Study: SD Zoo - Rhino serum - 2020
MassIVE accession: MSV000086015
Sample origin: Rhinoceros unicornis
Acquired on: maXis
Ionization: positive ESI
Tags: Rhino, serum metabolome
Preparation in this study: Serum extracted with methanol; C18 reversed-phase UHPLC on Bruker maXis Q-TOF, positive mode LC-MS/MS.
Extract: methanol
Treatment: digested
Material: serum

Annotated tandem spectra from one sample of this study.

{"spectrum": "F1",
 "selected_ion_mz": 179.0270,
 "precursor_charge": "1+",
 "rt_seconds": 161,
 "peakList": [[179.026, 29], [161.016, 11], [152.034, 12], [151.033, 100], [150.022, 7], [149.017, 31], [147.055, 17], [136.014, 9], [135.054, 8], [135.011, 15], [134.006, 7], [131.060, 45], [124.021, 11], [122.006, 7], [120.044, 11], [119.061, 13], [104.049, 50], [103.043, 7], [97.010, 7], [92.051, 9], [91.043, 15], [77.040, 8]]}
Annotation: Tentative composition C8H7N2OS+.
Peaks: m/z 97.010 C5H5S+; m/z 104.049 C7H6N+; m/z 119.061 C7H7N2+; m/z 120.044 C7H6NO+; m/z 122.006 C6H4NS+; m/z 124.021 C6H6NS+; m/z 131.060 C8H7N2+; m/z 134.006 C7H4NS+; m/z 135.054 C7H7N2O+; m/z 147.055 C8H7N2O+; m/z 149.017 C7H5N2S+; m/z 151.033 C7H7N2S+; m/z 161.016 C8H5N2S+; m/z 179.026 C8H7N2OS+ precursor

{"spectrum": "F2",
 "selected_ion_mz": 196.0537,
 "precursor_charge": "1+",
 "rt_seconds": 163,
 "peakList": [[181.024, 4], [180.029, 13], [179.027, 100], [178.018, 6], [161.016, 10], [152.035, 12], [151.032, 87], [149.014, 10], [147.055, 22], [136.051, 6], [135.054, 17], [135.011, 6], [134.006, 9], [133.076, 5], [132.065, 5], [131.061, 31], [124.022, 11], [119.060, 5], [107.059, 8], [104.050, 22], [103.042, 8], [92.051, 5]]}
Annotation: C8H10N3OS+; most likely C8H9N3OS as [M+H]+. No structure assigned.
Peaks: m/z 104.050 C7H6N+; m/z 119.060 C7H7N2+; m/z 124.022 C6H6NS+; m/z 131.061 C8H7N2+; m/z 133.076 C8H9N2+; m/z 134.006 C7H4NS+; m/z 136.051 C6H6N3O+; m/z 147.055 C8H7N2O+; m/z 151.032 C7H7N2S+; m/z 161.016 C8H5N2S+; m/z 179.027 C8H7N2OS+

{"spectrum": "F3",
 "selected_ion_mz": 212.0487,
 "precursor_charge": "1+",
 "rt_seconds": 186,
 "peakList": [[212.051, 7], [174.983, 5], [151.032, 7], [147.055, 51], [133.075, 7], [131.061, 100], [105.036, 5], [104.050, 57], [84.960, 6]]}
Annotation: C8H10N3O2S+; most likely C8H9N3O2S as [M+H]+. No structure assigned.
Ranked candidates for C8H9N3O2S [M+H]+: 0.15 Cc1ccc2nc(S(N)(=O)=O)[nH]c2c1 (in silico); 0.07 2-amino-1H-indole-3-sulfonamide, Nc1[nH]c2ccccc2c1S(N)(=O)=O; 0.05 4-methyl-1H-benzimidazole-2-sulfonamide, Cc1cccc2[nH]c(S(N)(=O)=O)nc12; 0.73 not listed
Peaks: m/z 104.050 C7H6N+; m/z 131.061 C8H7N2+; m/z 133.075 C8H9N2+; m/z 147.055 C8H7N2O+; m/z 151.032 C7H7N2S+; m/z 212.051 C8H10N3O2S+ precursor

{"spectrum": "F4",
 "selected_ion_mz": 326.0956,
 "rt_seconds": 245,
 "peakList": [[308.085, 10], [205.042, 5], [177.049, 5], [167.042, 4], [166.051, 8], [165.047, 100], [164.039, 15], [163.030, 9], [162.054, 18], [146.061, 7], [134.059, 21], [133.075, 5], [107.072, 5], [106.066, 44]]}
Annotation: Unknown.

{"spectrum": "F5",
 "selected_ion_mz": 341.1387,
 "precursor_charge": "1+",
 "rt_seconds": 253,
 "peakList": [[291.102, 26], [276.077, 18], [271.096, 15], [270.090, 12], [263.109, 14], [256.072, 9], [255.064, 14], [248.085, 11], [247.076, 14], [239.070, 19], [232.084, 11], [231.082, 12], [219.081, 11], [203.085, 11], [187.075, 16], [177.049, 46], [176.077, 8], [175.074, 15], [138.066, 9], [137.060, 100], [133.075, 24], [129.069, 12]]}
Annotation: Ion formula C20H21O5+; adduct and structure open.
Peaks: m/z 129.069 C10H9+; m/z 137.060 C8H9O2+; m/z 187.075 C12H11O2+; m/z 203.085 C16H11+; m/z 219.081 C16H11O+; m/z 239.070 C15H11O3+; m/z 255.064 C15H11O4+; m/z 271.096 C16H15O4+; m/z 276.077 C18H12O3+•; m/z 291.102 C19H15O3+

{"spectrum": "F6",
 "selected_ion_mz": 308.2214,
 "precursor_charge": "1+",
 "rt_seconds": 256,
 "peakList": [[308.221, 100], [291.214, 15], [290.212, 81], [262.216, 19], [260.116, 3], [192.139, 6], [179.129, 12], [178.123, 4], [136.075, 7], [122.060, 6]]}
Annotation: C18H30NO3+; most likely C18H29NO3 as [M+H]+. No structure assigned. Likely class: Pyridines and derivatives.
Peaks: m/z 122.060 C7H8NO+; m/z 136.075 C8H10NO+; m/z 178.123 C11H16NO+; m/z 262.216 C17H28NO+; m/z 290.212 C18H28NO2+; m/z 308.221 C18H30NO3+ precursor

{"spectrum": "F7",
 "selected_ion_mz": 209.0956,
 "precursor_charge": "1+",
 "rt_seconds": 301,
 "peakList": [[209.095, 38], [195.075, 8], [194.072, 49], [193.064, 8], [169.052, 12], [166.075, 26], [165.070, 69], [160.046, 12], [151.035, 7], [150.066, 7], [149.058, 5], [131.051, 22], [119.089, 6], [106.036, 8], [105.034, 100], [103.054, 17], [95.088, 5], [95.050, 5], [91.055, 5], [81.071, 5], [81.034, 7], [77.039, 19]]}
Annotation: Ion formula C15H13O+; adduct and structure open. Possibly formed in the source.
Peaks: m/z 77.039 C6H5+; m/z 81.034 C5H5O+; m/z 91.055 C7H7+; m/z 95.050 C6H7O+; m/z 103.054 C8H7+; m/z 105.034 C7H5O+; m/z 165.070 C13H9+; m/z 194.072 C14H10O+•; m/z 209.095 C15H13O+ precursor

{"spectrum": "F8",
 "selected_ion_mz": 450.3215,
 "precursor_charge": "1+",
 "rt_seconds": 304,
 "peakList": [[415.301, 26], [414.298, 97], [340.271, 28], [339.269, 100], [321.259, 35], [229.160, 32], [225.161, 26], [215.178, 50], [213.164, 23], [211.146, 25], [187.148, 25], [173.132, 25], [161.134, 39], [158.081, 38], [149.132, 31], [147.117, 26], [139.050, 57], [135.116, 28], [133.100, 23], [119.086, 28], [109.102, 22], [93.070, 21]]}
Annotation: [M+H]+, C26H43NO5, CC(CCC(=O)NCC(=O)O)C1CCC2C3CCC4CC(O)CCC4(C)C3CC(O)C12C, glycodeoxycholic acid [level 2].
Peaks: m/z 109.102 C8H13+; m/z 119.086 C9H11+; m/z 135.116 C10H15+; m/z 147.117 C11H15+; m/z 149.132 C11H17+; m/z 158.081 C7H12NO3+ (piece *C(C)CCC(=O)NCC(=O)O); m/z 173.132 C13H17+; m/z 187.148 C14H19+; m/z 213.164 C16H21+; m/z 321.259 C24H33+; m/z 339.269 C24H35O+

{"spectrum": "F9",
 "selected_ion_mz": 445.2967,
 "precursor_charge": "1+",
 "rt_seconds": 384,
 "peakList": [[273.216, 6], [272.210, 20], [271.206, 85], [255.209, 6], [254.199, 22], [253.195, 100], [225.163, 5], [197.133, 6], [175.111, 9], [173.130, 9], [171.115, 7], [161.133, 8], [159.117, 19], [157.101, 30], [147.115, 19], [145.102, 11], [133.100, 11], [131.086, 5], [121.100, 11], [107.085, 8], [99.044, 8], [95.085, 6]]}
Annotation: C27H41O5+; most likely C27H40O5 as [M+H]+. No structure assigned.
Peaks: m/z 95.085 C7H11+; m/z 99.044 C5H7O2+; m/z 107.085 C8H11+; m/z 131.086 C10H11+; m/z 145.102 C11H13+; m/z 157.101 C12H13+; m/z 159.117 C12H15+; m/z 161.133 C12H17+; m/z 175.111 C12H15O+; m/z 197.133 C15H17+; m/z 225.163 C17H21+; m/z 253.195 C19H25+; m/z 271.206 C19H27O+

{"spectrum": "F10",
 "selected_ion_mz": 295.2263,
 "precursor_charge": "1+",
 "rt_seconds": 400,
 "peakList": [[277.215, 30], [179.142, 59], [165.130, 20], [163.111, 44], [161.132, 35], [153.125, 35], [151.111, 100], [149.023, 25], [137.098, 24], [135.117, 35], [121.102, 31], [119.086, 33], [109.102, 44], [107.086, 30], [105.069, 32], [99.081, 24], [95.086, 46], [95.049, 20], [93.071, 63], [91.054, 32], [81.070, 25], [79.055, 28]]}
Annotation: Ion formula C18H31O3+; adduct and structure open.
Peaks: m/z 81.070 C6H9+; m/z 91.054 C7H7+; m/z 95.049 C6H7O+; m/z 95.086 C7H11+; m/z 99.081 C6H11O+; m/z 107.086 C8H11+; m/z 109.102 C8H13+; m/z 119.086 C9H11+; m/z 121.102 C9H13+; m/z 135.117 C10H15+; m/z 151.111 C10H15O+; m/z 161.132 C12H17+; m/z 163.111 C11H15O+; m/z 277.215 C18H29O2+
